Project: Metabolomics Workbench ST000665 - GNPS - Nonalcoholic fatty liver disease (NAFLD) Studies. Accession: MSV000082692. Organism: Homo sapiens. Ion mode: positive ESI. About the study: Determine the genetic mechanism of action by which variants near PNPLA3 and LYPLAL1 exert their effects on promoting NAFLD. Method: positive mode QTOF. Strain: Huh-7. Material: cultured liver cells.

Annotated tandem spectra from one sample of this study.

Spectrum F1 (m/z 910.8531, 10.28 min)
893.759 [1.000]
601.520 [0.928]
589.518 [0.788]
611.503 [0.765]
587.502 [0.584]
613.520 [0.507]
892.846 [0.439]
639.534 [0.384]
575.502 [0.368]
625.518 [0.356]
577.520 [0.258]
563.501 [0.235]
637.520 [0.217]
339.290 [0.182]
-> No confident match or formula.

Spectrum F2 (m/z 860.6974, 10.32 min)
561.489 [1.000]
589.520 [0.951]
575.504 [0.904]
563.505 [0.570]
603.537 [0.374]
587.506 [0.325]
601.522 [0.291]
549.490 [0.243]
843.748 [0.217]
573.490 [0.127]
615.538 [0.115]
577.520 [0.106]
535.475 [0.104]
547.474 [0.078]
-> Not annotated.

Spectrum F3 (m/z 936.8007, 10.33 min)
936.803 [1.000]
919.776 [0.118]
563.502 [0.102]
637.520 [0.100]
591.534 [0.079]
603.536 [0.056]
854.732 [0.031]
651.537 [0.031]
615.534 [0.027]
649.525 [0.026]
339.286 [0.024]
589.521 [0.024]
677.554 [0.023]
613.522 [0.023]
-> Level 3: TG 57:7 | C60H102O6 | [M+NH4]+.
Fragment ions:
563.502 C36H67O4+
589.521 C38H69O4+
591.534 C38H71O4+
603.536 C39H71O4+
613.522 C40H69O4+
615.534 C40H71O4+
637.520 C42H69O4+
649.525 C43H69O4+
651.537 C43H71O4+
677.554 C45H73O4+
919.776 C60H103O6+ loss of NH3
936.803 precursor

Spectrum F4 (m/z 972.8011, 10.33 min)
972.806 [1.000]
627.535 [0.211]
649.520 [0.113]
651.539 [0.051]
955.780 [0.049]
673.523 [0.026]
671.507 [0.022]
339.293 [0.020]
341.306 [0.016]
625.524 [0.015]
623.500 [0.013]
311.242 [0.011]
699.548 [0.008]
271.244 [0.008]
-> Level 3: TG 60:10 | C63H102O6 | [M+NH4]+.
Fragment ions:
341.306 C21H41O3+
627.535 C41H71O4+
649.520 C43H69O4+
651.539 C43H71O4+
671.507 C45H67O4+
673.523 C45H69O4+
955.780 C63H103O6+ loss of NH3
972.806 precursor

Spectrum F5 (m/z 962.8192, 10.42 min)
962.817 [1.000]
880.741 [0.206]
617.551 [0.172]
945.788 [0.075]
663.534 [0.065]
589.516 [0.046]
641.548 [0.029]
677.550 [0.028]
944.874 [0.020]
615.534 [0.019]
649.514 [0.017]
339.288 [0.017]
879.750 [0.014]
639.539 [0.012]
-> The ion is C62H108NO6+. Likely class: Glycerolipids. Confidence 0.96.
Fragment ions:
615.534 C40H71O4+
617.551 C40H73O4+
639.539 C42H71O4+
641.548 C42H73O4+
663.534 C44H71O4+
677.550 C45H73O4+
879.750 C57H99O6+ loss of C5H9N
880.741 C56H98NO6+ loss of C6H10
945.788 C62H105O6+ loss of NH3
962.817 precursor

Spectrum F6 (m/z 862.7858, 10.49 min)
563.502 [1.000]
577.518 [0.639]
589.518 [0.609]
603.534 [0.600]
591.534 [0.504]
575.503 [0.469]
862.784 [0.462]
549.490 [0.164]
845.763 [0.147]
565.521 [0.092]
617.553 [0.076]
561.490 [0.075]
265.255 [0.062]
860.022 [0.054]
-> triacylglycerol; TG 51:2; C54H100O6; [M+NH4]+.
Fragment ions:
265.255 C18H33O+
549.490 C35H65O4+
561.490 C36H65O4+
563.502 C36H67O4+
565.521 C36H69O4+
575.503 C37H67O4+
577.518 C37H69O4+
589.518 C38H69O4+
591.534 C38H71O4+
603.534 C39H71O4+
617.553 C40H73O4+
845.763 C54H101O6+ loss of NH3
862.784 precursor

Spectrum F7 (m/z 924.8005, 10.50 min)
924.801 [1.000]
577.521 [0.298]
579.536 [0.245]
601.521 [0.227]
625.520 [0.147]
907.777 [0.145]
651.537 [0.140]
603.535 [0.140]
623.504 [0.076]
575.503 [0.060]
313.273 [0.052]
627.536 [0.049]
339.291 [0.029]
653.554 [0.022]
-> triacylglycerol; TG 56:6; C59H102O6; [M+NH4]+.
Fragment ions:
313.273 C19H37O3+
339.291 C21H39O3+
575.503 C37H67O4+
577.521 C37H69O4+
579.536 C37H71O4+
601.521 C39H69O4+
603.535 C39H71O4+
623.504 C41H67O4+
625.520 C41H69O4+
627.536 C41H71O4+
651.537 C43H71O4+
653.554 C43H73O4+
907.777 C59H103O6+ loss of NH3
924.801 precursor

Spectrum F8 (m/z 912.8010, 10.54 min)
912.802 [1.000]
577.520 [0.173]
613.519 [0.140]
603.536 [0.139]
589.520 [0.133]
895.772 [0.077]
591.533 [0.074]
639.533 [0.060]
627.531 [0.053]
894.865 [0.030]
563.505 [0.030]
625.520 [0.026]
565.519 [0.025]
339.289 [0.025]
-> [M+NH4]+ of TG 55:5, C58H102O6 (rule-based lipid annotation).
Fragment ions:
339.289 C21H39O3+
563.505 C36H67O4+
565.519 C36H69O4+
577.520 C37H69O4+
589.520 C38H69O4+
591.533 C38H71O4+
603.536 C39H71O4+
613.519 C40H69O4+
625.520 C41H69O4+
639.533 C42H71O4+
895.772 C58H103O6+ loss of NH3
912.802 precursor

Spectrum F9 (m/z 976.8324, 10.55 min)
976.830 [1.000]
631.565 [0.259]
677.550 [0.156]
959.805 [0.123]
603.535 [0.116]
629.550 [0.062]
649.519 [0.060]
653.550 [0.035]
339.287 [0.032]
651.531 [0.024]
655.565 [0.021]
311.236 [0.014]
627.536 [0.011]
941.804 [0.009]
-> Lipid: TG 60:8 (C63H106O6, [M+NH4]+).
Fragment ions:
311.236 C22H31O+
603.535 C39H71O4+
627.536 C41H71O4+
629.550 C41H73O4+
631.565 C41H75O4+
649.519 C43H69O4+
653.550 C43H73O4+
655.565 C43H75O4+
677.550 C45H73O4+
959.805 C63H107O6+ loss of NH3
976.830 precursor

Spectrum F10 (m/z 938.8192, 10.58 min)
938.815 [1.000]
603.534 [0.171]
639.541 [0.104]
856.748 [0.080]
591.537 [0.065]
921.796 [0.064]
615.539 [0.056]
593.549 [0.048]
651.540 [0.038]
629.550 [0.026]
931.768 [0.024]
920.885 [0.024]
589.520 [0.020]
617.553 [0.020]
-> Level 3: TG 57:6 | C60H104O6 | [M+NH4]+.
Fragment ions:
589.520 C38H69O4+
591.537 C38H71O4+
593.549 C38H73O4+
603.534 C39H71O4+
615.539 C40H71O4+
617.553 C40H73O4+
629.550 C41H73O4+
639.541 C42H71O4+
651.540 C43H71O4+
921.796 C60H105O6+ loss of NH3
938.815 precursor

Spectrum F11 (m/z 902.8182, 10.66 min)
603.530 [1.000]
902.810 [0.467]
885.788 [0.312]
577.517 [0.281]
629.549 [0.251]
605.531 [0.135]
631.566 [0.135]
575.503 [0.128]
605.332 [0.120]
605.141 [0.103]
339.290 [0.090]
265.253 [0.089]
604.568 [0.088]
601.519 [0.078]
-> [M+NH4]+ of TG 54:3, C57H104O6 (rule-based lipid annotation).
Fragment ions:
265.253 C18H33O+
339.290 C21H39O3+
575.503 C37H67O4+
577.517 C37H69O4+
601.519 C39H69O4+
604.568 C39H74NO3+
629.549 C41H73O4+
631.566 C41H75O4+
885.788 C57H105O6+ loss of NH3
902.810 precursor

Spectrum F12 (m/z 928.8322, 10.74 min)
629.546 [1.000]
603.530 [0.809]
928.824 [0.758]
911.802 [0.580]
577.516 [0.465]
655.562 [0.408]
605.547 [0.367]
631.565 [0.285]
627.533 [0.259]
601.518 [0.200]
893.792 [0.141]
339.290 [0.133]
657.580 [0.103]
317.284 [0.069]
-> Formula only (level 4): ion C59H110NO6+; adduct uncertain.
Fragment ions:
317.284 C22H37O+
339.290 C21H39O3+
601.518 C39H69O4+
627.533 C41H71O4+
631.565 C41H75O4+
657.580 C43H77O4+
893.792 C59H105O5+ loss of H2O + NH3

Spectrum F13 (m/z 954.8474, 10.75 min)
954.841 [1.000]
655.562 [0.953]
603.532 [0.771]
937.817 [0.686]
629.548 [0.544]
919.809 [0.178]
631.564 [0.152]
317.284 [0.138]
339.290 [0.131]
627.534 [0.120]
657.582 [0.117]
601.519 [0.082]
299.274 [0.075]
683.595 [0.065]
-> Precursor ion composition C61H112NO6+; no structure assigned.
Fragment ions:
299.274 C22H35+
317.284 C22H37O+
339.290 C21H39O3+
601.519 C39H69O4+
627.534 C41H71O4+
631.564 C41H75O4+
657.582 C43H77O4+
683.595 C45H79O4+
919.809 C61H107O5+ loss of H2O + NH3
954.841 precursor

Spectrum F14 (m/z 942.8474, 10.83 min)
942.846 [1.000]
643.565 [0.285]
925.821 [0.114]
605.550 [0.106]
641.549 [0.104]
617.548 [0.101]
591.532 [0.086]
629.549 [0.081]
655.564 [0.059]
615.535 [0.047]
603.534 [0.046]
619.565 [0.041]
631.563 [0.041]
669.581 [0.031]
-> [M+NH4]+ of TG 57:4, C60H108O6 (rule-based lipid annotation).
Fragment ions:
603.534 C39H71O4+
605.550 C39H73O4+
615.535 C40H71O4+
617.548 C40H73O4+
619.565 C40H75O4+
629.549 C41H73O4+
641.549 C42H73O4+
643.565 C42H75O4+
655.564 C43H75O4+
669.581 C44H77O4+
925.821 C60H109O6+ loss of NH3
942.846 precursor

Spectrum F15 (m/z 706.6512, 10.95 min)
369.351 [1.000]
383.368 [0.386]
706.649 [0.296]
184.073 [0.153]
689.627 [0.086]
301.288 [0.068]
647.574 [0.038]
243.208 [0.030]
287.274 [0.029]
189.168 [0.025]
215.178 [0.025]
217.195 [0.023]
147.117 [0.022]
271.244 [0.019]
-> CE 21:3, C48H80O2, [M+NH4]+; cholesteryl ester by its class-specific fragments.
Fragment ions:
301.288 C22H37+
369.351 C27H45+
383.368 C28H47+
689.627 C48H81O2+ loss of NH3
706.649 precursor

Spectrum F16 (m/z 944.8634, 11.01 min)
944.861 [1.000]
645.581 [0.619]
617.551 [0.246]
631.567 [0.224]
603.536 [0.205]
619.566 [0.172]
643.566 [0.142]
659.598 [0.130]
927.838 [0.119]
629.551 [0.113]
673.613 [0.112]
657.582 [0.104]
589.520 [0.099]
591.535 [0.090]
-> Lipid: TG 57:3 (C60H110O6, [M+NH4]+). Only the total of carbons and double bonds is known.
Fragment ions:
589.520 C38H69O4+
591.535 C38H71O4+
603.536 C39H71O4+
617.551 C40H73O4+
619.566 C40H75O4+
629.551 C41H73O4+
631.567 C41H75O4+
643.566 C42H75O4+
645.581 C42H77O4+
657.582 C43H77O4+
659.598 C43H79O4+
673.613 C44H81O4+
927.838 C60H111O6+ loss of NH3
944.861 precursor

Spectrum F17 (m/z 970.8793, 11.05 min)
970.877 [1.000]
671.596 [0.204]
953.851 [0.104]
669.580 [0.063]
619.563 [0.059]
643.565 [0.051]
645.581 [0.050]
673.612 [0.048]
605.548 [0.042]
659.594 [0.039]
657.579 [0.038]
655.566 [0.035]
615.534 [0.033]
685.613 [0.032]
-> [M+NH4]+ of TG 59:4, C62H112O6 (rule-based lipid annotation). Sum composition; the individual chains are not resolved.
Fragment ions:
615.534 C40H71O4+
643.565 C42H75O4+
645.581 C42H77O4+
655.566 C43H75O4+
657.579 C43H77O4+
669.580 C44H77O4+
671.596 C44H79O4+
673.612 C44H81O4+
685.613 C45H81O4+
953.851 C62H113O6+ loss of NH3
970.877 precursor

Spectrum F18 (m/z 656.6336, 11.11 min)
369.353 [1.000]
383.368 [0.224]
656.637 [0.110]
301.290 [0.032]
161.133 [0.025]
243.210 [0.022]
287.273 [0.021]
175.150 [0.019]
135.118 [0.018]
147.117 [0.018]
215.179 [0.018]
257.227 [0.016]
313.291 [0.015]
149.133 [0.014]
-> CE 17:0, C44H78O2, [M+NH4]+; cholesteryl ester by its class-specific fragments. Branching and the place of the chain on the backbone are not determined.
Fragment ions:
369.353 C27H45+
383.368 C28H47+
656.637 precursor

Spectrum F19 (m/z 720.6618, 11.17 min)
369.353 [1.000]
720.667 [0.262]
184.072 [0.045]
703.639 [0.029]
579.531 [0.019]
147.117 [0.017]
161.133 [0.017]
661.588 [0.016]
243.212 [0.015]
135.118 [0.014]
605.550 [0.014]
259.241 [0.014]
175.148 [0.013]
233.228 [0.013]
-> Fragments are those of a cholesteryl ester. Mass fits CE 22:3, C49H82O2, as [M+NH4]+.
Fragment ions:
369.353 C27H45+
720.667 precursor

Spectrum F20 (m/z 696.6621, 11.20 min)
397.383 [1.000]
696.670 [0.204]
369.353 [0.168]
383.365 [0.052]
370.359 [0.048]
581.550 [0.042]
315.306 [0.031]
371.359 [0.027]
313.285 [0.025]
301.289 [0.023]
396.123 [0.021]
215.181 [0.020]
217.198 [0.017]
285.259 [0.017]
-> SE 29:1/18:1, CCCCCCCCC=CCCCCCCCC(=O)OC1CCC2(C)C(=CCC3C2CCC2(C)C(C(C)CCC(CC)C(C)C)CCC32)C1 or a close isomer (C47H82O2, [M+NH4]+). Likely class: Steroids and steroid derivatives. Confidence 0.92.
Candidates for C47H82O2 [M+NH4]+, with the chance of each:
SE 29:1/18:1, CCCCCCCCC=CCCCCCCCC(=O)OC1CCC2(C)C(=CCC3C2CCC2(C)C(C(C)CCC(CC)C(C)C)CCC32)C1 0.27
other 0.73
Fragment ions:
369.353 C27H45+
397.383 C29H49+
696.670 precursor
